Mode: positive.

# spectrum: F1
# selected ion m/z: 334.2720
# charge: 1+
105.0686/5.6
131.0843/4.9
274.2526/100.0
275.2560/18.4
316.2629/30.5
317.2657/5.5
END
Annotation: Likely formula C21H35NO2 ([M+H]+, ion C21H36NO2+). Likely class: Benzene and substituted derivatives. Estimated probability 0.98. RT = 640 s.
Fragment ions: 105.0686: C8H9+ | 131.0843: C10H11+ | 274.2526: C19H32N+ loss of C2H4O2 | 316.2629: C21H34NO+ loss of H2O

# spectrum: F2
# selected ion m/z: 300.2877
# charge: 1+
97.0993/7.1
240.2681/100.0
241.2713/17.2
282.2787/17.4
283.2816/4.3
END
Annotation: Likely formula C18H37NO2 ([M+H]+, ion C18H38NO2+). Estimated probability 0.98. RT = 688 s.
Fragment ions: 97.0993: C7H13+ | 240.2681: C16H34N+ loss of C2H4O2 | 282.2787: C18H36NO+ loss of H2O
Possible structures for C18H37NO2 [M+H]+ (probability): N-[(2S,3R)-3-hydroxyhexadecan-2-yl]acetamide, CCCCCCCCCCCCCC(O)C(C)NC(C)=O 0.22 | N-(16-hydroxyhexadecyl)acetamide, CC(=O)NCCCCCCCCCCCCCCCCO 0.18 | N-(2-hydroxyhexadecan-6-yl)acetamide, CCCCCCCCCCC(CCCC(C)O)NC(C)=O 0.03 | something else 0.57

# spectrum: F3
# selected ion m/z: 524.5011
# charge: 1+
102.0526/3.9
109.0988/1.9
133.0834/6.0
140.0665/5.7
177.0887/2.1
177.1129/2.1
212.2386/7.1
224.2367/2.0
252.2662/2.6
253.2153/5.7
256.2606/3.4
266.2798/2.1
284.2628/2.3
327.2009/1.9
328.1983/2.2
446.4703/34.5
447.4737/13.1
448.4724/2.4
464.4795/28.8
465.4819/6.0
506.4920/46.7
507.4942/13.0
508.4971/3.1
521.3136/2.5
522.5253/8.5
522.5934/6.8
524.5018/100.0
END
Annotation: Likely formula C33H65NO3 ([M+H]+, ion C33H66NO3+). Estimated probability 0.82. RT = 871 s.
Fragment ions: 102.0526: C4H8NO2+ | 109.0988: C8H13+ | 224.2367: C15H30N+ | 252.2662: C17H34N+ | 253.2153: C16H29O2+ | 256.2606: C16H34NO+ | 266.2798: C18H36N+ | 446.4703: C31H60N+ loss of C2H6O3 | 464.4795: C31H62NO+ loss of C2H4O2 | 506.4920: C33H64NO2+ loss of H2O | 524.5018: precursor

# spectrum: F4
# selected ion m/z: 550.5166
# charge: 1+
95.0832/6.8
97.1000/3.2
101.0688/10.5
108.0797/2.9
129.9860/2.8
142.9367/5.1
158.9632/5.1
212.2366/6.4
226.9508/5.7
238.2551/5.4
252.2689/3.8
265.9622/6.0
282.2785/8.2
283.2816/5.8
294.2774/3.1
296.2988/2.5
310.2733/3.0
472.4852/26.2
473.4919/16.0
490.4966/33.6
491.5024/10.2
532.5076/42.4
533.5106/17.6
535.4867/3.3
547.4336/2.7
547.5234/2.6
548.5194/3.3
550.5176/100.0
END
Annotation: Likely formula C35H67NO3 ([M+H]+, ion C35H68NO3+). Estimated probability 0.73. RT = 880 s.
Fragment ions: 95.0832: C7H11+ | 97.1000: C7H13+ | 108.0797: C7H10N+ | 212.2366: C14H30N+ | 252.2689: C17H34N+ | 282.2785: C18H36NO+ | 294.2774: C19H36NO+ | 310.2733: C19H36NO2+ | 472.4852: C33H62N+ loss of C2H6O3 | 490.4966: C33H64NO+ loss of C2H4O2 | 532.5076: C35H66NO2+ loss of H2O | 550.5176: precursor

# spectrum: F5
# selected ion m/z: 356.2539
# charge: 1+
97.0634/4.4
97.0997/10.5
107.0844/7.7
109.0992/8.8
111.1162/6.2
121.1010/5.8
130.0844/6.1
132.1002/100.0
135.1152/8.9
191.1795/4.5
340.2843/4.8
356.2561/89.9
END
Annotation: Likely formula C21H35NO2 ([M+Na]+, ion C21H35NNaO2+). Another ion of the same compound would help confirm this. Estimated probability 0.92. RT = 641 s.
Fragment ions: 97.0634: C6H9O+ | 97.0997: C7H13+ | 107.0844: C8H11+ | 111.1162: C8H15+ | 121.1010: C9H13+ | 130.0844: C6H12NO2+ | 132.1002: C6H14NO2+ | 135.1152: C10H15+ | 191.1795: C14H23+ loss of C7H12NNaO2 | 356.2561: precursor

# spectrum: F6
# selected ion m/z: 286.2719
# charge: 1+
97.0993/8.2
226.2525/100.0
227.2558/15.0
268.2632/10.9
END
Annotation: Likely formula C17H35NO2 ([M+H]+, ion C17H36NO2+). Estimated probability 0.99. RT = 655 s.
Fragment ions: 97.0993: C7H13+ loss of C10H23NO2 | 226.2525: C15H32N+ loss of C2H4O2 | 268.2632: C17H34NO+ loss of H2O

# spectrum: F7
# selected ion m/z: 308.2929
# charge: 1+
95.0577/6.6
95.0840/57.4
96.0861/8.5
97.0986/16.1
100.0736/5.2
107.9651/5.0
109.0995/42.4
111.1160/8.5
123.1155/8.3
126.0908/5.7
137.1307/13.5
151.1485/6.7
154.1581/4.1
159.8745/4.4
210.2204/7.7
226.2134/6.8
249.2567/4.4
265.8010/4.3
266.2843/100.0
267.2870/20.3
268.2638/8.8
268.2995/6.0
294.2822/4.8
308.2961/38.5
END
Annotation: Composition C20H38NO+; not identified further. Estimated probability 0.99. RT = 702 s.
Fragment ions: 95.0840: C7H11+ | 97.0986: C7H13+ | 100.0736: C5H10NO+ | 109.0995: C8H13+ loss of C12H25NO | 111.1160: C8H15+ loss of C12H23NO | 123.1155: C9H15+ loss of C11H23NO | 126.0908: C7H12NO+ loss of C13H26 | 137.1307: C10H17+ loss of C10H21NO | 151.1485: C11H19+ loss of C9H19NO | 154.1581: C10H20N+ loss of C10H18O | 210.2204: C14H28N+ loss of C6H10O | 226.2134: C14H28NO+ loss of C6H10 | 249.2567: C18H33+ loss of C2H5NO | 266.2843: C18H36N+ loss of C2H2O | 268.2638: C17H34NO+ loss of C3H4
Possible structures for C20H37NO [M+H]+ (probability): N-[(9Z,12Z)-octadeca-9,12-dienyl]acetamide, CCCCCC=CCC=CCCCCCCCCNC(C)=O 0.40 | something else 0.60

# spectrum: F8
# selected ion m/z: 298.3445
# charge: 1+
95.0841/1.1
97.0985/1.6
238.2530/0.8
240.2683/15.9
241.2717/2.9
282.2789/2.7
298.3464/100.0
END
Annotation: Composition C20H44N+; not identified further. Likely class: Organonitrogen compounds. Estimated probability 0.99. RT = 694 s.
Fragment ions: 97.0985: C7H13+ | 240.2683: C16H34N+ loss of C4H10 | 298.3464: precursor
Possible structures (probability): Dymanthine, CCCCCCCCCCCCCCCCCCN(C)C as [M+H]+ 0.14 | tributyl(octyl)azanium, CCCCCCCC[N+](CCCC)(CCCC)CCCC as [M]+ 0.03 | something else 0.83

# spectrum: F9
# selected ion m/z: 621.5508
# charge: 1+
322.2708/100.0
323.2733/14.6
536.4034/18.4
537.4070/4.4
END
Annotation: Composition C36H74N2NaO4+; not identified further. Another ion of the same compound would help confirm this. Estimated probability 0.97. RT = 690 s

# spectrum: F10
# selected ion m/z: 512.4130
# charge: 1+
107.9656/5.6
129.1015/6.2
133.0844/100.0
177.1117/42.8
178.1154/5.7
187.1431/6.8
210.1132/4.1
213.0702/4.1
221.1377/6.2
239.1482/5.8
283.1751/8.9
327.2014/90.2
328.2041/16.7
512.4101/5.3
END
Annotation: Likely formula C26H54O8 ([M+NH4]+, ion C26H58NO8+). Estimated probability 0.92. RT = 681 s.
Fragment ions: 133.0844: C6H13O3+ | 177.1117: C8H17O4+ | 221.1377: C10H21O5+ | 239.1482: C10H23O6+ | 283.1751: C12H27O7+ | 327.2014: C14H31O8+ loss of C12H27N | 512.4101: precursor
Possible structures for C26H54O8 [M+NH4]+ (probability): Dodecylheptaglycol, CCCCCCCCCCCCOCCOCCOCCOCCOCCOCCOCCO 0.38 | CCCCCCCCCCC(C)OCCOCCOCCOCCOCCOCCOCCO (in silico) 0.04 | CCCCCCCC(CCCC)OCCOCCOCCOCCOCCOCCOCCO 0.04 | something else 0.54

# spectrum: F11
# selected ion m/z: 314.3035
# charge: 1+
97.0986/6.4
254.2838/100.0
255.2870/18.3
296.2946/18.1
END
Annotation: Likely formula C19H39NO2 ([M+H]+, ion C19H40NO2+). Likely class: Carboxylic acids and derivatives. Estimated probability 0.99. RT = 731 s.
Fragment ions: 97.0986: C7H13+ | 254.2838: C17H36N+ loss of C2H4O2 | 296.2946: C19H38NO+ loss of H2O
Possible structures for C19H39NO2 [M+H]+ (probability): CCCCCCCCCCCCCCC(O)C(C)NC(C)=O (in silico) 0.10 | something else 0.90

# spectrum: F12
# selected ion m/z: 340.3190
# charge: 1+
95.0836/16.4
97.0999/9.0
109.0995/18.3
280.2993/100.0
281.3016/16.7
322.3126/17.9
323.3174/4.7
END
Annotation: Likely formula C21H41NO2 ([M+H]+, ion C21H42NO2+). Estimated probability 0.96. RT = 741 s.
Fragment ions: 95.0836: C7H11+ | 97.0999: C7H13+ | 109.0995: C8H13+ | 280.2993: C19H38N+ loss of C2H4O2

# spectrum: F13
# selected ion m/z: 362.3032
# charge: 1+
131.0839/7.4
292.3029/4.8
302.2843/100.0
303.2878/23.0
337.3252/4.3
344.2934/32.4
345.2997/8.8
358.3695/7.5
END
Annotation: Composition C23H40NO2+; not identified further. Estimated probability 0.99. RT = 706 s.
Fragment ions: 131.0839: C10H11+ | 302.2843: C21H36N+ loss of C2H4O2 | 344.2934: C23H38NO+ loss of H2O

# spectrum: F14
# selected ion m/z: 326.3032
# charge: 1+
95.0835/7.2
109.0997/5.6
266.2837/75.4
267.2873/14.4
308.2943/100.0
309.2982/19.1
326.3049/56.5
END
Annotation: Composition C20H40NO2+; not identified further. Estimated probability 1.00. RT = 705 s.
Fragment ions: 95.0835: C7H11+ | 109.0997: C8H13+ | 266.2837: C18H36N+ loss of C2H4O2 | 308.2943: C20H38NO+ loss of H2O | 326.3049: precursor

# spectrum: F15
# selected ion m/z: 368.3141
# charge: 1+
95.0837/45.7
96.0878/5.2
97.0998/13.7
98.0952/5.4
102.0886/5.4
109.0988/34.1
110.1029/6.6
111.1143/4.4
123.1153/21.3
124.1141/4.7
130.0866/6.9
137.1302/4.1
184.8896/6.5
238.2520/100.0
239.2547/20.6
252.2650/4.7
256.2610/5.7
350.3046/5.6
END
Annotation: Composition C22H42NO3+; not identified further. Estimated probability 1.00. RT = 779 s.
Fragment ions: 95.0837: C7H11+ | 97.0998: C7H13+ | 98.0952: C6H12N+ | 102.0886: C5H12NO+ | 109.0988: C8H13+ | 111.1143: C8H15+ | 123.1153: C9H15+ | 130.0866: C6H12NO2+ | 137.1302: C10H17+ | 238.2520: C16H32N+ loss of C6H10O3 | 252.2650: C17H34N+ loss of C5H8O3 | 256.2610: C16H34NO+ loss of C6H8O2 | 350.3046: C22H40NO2+ loss of H2O

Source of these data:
Source: Xenorhabdus
Acquired on: impact
Preparation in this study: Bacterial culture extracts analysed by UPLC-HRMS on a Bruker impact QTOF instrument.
Project: Xenorhabdus Photorhabdus GoetheUni
Repository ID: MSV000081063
